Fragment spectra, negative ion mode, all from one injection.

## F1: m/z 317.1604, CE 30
57.035 21 C3H5O-
59.014 100 C2H3O2-
67.036 11
87.009 39 C3H3O3-
95.051 14 C6H7O-
99.045 56 C5H7O2-
113.061 10 C6H9O2-
317.160 25 C15H25O7- precursor
-> Ion formula C15H25O7-; adduct and structure open. Estimated probability 0.92. Observed at 11.5 min.

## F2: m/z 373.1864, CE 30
59.014 100 C2H3O2-
87.009 30 C3H3O3-
104.139 12
143.072 13 C7H11O3-
332.290 13
-> Ion formula C18H29O8-; adduct and structure open. Estimated probability 0.94. Observed at 11.5 min.

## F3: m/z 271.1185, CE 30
59.014 29 C2H3O2-
87.009 39 C3H3O3-
91.008 19
104.095 24
183.102 22 C10H15O3-
227.129 21 C12H19O4-
271.119 100 C13H19O6- precursor
-> Ion formula C13H19O6-; adduct and structure open. Estimated probability 0.99. Observed at 11.5 min.

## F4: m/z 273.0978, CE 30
59.014 83 C2H3O2-
87.009 46 C3H3O3-
97.066 22 C6H9O-
143.072 20 C7H11O3-
169.088 17 C9H13O3-
185.082 22 C9H13O4-
213.077 100 C10H13O5-
273.098 53 C12H17O7- precursor
-> Ion formula C12H17O7-; adduct and structure open. Estimated probability 0.99. Observed at 11.5 min.

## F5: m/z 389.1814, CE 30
59.014 100 C2H3O2-
87.009 7 C3H3O3-
99.045 9 C5H7O2-
170.799 6
-> Ion formula C18H29O9-; adduct and structure open. Estimated probability 0.98. Observed at 11.5 min.

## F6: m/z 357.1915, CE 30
59.014 100 C2H3O2-
87.009 47 C3H3O3-
139.936 26
143.072 27 C7H11O3-
-> Ion formula C18H29O7-; adduct and structure open. Estimated probability 0.95. Observed at 11.5 min.

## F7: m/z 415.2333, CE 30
59.014 100 C2H3O2-
74.976 15
87.009 24 C3H3O3-
143.072 18 C7H11O3-
248.954 13
415.232 18 C21H35O8- precursor
-> Ion formula C21H35O8-; adduct and structure open. Estimated probability 0.90. Observed at 11.5 min.

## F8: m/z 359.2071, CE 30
50.998 8
57.035 10 C3H5O-
59.014 100 C2H3O2-
87.009 9 C3H3O3-
-> Ion formula C18H31O7-; adduct and structure open. Estimated probability 0.98. Observed at 11.5 min.

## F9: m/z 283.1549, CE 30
57.035 76 C3H5O-
83.050 100 C5H7O-
99.045 94 C5H7O2-
-> Ion formula C15H23O5-; adduct and structure open. Estimated probability 0.94. Observed at 11.5 min.

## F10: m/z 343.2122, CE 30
54.915 16
59.014 100 C2H3O2-
87.009 20 C3H3O3-
113.060 21 C6H9O2-
125.150 16
-> Ion formula C18H31O6-; adduct and structure open. Estimated probability 0.96. Observed at 11.5 min.

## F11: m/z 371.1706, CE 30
52.973 34
56.021 31
59.014 100 C2H3O2-
87.009 52 C3H3O3-
143.072 40 C7H11O3-
-> Ion formula C18H27O8-; adduct and structure open. Estimated probability 0.95. Observed at 11.5 min.

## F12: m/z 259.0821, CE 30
57.035 19 C3H5O-
59.014 56 C2H3O2-
87.009 100 C3H3O3-
99.045 19 C5H7O2-
111.082 18 C7H11O-
113.061 15 C6H9O2-
259.084 23 C11H15O7- precursor
-> Ion formula C11H15O7-; adduct and structure open. Estimated probability 0.99. Observed at 11.5 min.

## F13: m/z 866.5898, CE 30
225.776 9
248.890 10
281.251 27
283.265 11 C18H35O2-
289.218 100 C19H29O2-
295.266 40
301.218 16 C20H29O2-
303.233 52 C20H31O2-
550.918 11
792.556 35 C45H79NO8P-
-> Level 3: PC 19:1_19:4 | C46H82NO8P | [M+CH3COO]-. Chain lengths come from the fragments; sn-positions and double-bond positions are open. Observed at 11.5 min.

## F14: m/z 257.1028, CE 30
57.035 26 C3H5O-
59.014 39 C2H3O2-
87.009 100 C3H3O3-
153.093 56 C9H13O2-
155.071 44 C8H11O3-
185.893 32
257.102 73 C12H17O6- precursor
-> Ion formula C12H17O6-; adduct and structure open. Estimated probability 0.99. Observed at 11.5 min.

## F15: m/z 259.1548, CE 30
57.035 20 C3H5O-
59.014 64 C2H3O2-
87.009 100 C3H3O3-
99.045 25 C5H7O2-
111.082 19 C7H11O-
143.071 24 C7H11O3-
259.156 39 C13H23O5- precursor
-> Ion formula C13H23O5-; adduct and structure open. Estimated probability 1.00. Observed at 11.5 min.

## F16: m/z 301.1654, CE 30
59.014 100 C2H3O2-
87.009 17 C3H3O3-
97.066 16 C6H9O-
121.029 20 C7H5O2-
301.167 31 C15H25O6- precursor
-> Ion formula C15H25O6-; adduct and structure open. Estimated probability 0.99. Observed at 11.5 min.

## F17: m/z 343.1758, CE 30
59.014 100 C2H3O2-
139.077 20 C8H11O2-
153.808 16
168.025 19
267.283 22
-> Ion formula C17H27O7-; adduct and structure open. Estimated probability 0.93. Observed at 11.5 min.

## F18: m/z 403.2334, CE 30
59.014 100 C2H3O2-
97.065 30 C6H9O-
113.061 32 C6H9O2-
129.847 19
-> Ion formula C20H35O8-; adduct and structure open. Estimated probability 0.97. Observed at 11.5 min.

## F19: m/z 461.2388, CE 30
59.014 100 C2H3O2-
61.999 14
65.016 16
97.066 24 C6H9O-
99.045 20 C5H7O2-
113.061 16 C6H9O2-
382.786 14
395.235 15
-> Ion formula C22H37O10-; adduct and structure open. Estimated probability 0.96. Observed at 11.5 min.

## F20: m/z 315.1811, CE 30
59.014 100 C2H3O2-
87.009 29 C3H3O3-
315.182 30 C16H27O6- precursor
-> Ion formula C16H27O6-; adduct and structure open. Estimated probability 0.99. Observed at 11.5 min.

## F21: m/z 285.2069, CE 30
59.014 75 C2H3O2-
87.009 23 C3H3O3-
248.736 15
267.198 16
285.208 100 C16H29O4- precursor
-> Ion formula C16H29O4-; adduct and structure open. Estimated probability 1.00. Observed at 11.5 min.

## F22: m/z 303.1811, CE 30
59.014 100 C2H3O2-
73.029 26 C3H5O2-
87.009 54 C3H3O3-
185.079 19
240.015 19
-> Ion formula C15H27O6-; adduct and structure open. Estimated probability 0.96. Observed at 11.5 min.

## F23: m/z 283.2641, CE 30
57.034 1 C3H5O-
59.014 1 C2H3O2-
83.050 1 C5H7O-
99.045 1 C5H7O2-
201.024 1
239.200 1
283.264 100 C18H35O2- precursor
-> Ion formula C18H35O2-; adduct and structure open. Class: Fatty Acyls. May be an in-source fragment. Estimated probability 1.00. Observed at 11.5 min.

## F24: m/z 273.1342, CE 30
57.035 20 C3H5O-
59.014 86 C2H3O2-
87.009 54 C3H3O3-
97.066 19 C6H9O-
113.061 23 C6H9O2-
213.077 79 C10H13O5-
273.136 100 C13H21O6- precursor
-> Ion formula C13H21O6-; adduct and structure open. Estimated probability 1.00. Observed at 11.5 min.

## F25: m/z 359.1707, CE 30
59.014 100 C2H3O2-
87.009 19 C3H3O3-
97.066 15 C6H9O-
99.045 13 C5H7O2-
-> Ion formula C17H27O8-; adduct and structure open. Estimated probability 0.97. Observed at 11.5 min.

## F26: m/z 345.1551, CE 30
59.014 100 C2H3O2-
87.009 22 C3H3O3-
97.066 18 C6H9O-
113.061 15 C6H9O2-
345.158 30 C16H25O8- precursor
-> Ion formula C16H25O8-; adduct and structure open. Estimated probability 0.98. Observed at 11.5 min.

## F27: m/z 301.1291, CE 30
54.031 16
57.035 17 C3H5O-
59.014 100 C2H3O2-
87.008 23 C3H3O3-
87.046 20 C4H7O2-
99.046 21 C5H7O2-
113.061 30 C6H9O2-
121.030 17 C7H5O2-
127.077 21 C7H11O2-
129.056 24 C6H9O3-
-> Ion formula C14H21O7-; adduct and structure open. Estimated probability 0.99. Observed at 11.5 min.

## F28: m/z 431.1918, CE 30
59.014 100 C2H3O2-
87.009 31 C3H3O3-
99.045 20 C5H7O2-
188.108 18
-> Ion formula C20H31O10-; adduct and structure open. Estimated probability 0.94. Observed at 11.5 min.

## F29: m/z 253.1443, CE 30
51.060 14
71.014 13 C3H3O2-
72.003 12
145.823 13
171.102 20 C9H15O3-
209.154 100 C13H21O2-
-> Ion formula C14H21O4-; adduct and structure open. Estimated probability 0.97. Observed at 11.5 min.
Candidates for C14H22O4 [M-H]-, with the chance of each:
C=C1C(=O)OC(CCCCCCCC)C1C(=O)O 0.18
other 0.82

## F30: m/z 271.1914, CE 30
59.014 59 C2H3O2-
83.933 33
87.009 36 C3H3O3-
196.225 26
227.128 35 C12H19O4-
271.193 100 C15H27O4- precursor
-> Ion formula C15H27O4-; adduct and structure open. Estimated probability 0.90. Observed at 11.6 min.

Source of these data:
Sample origin: Caenorhabditis elegans
Mass spectrometer: Thermo Orbitrap ID-X Tribrid
Method: negative mode lipidomics, C18
Genotype: osm-8(dr170) mutant
Medium: NGM plates with OP50, 51 mM NaCl
Material: whole worms (day 1 adults)
Time: day 1 adult
Sample metadata: sample source: C.Elegans tissue
Project: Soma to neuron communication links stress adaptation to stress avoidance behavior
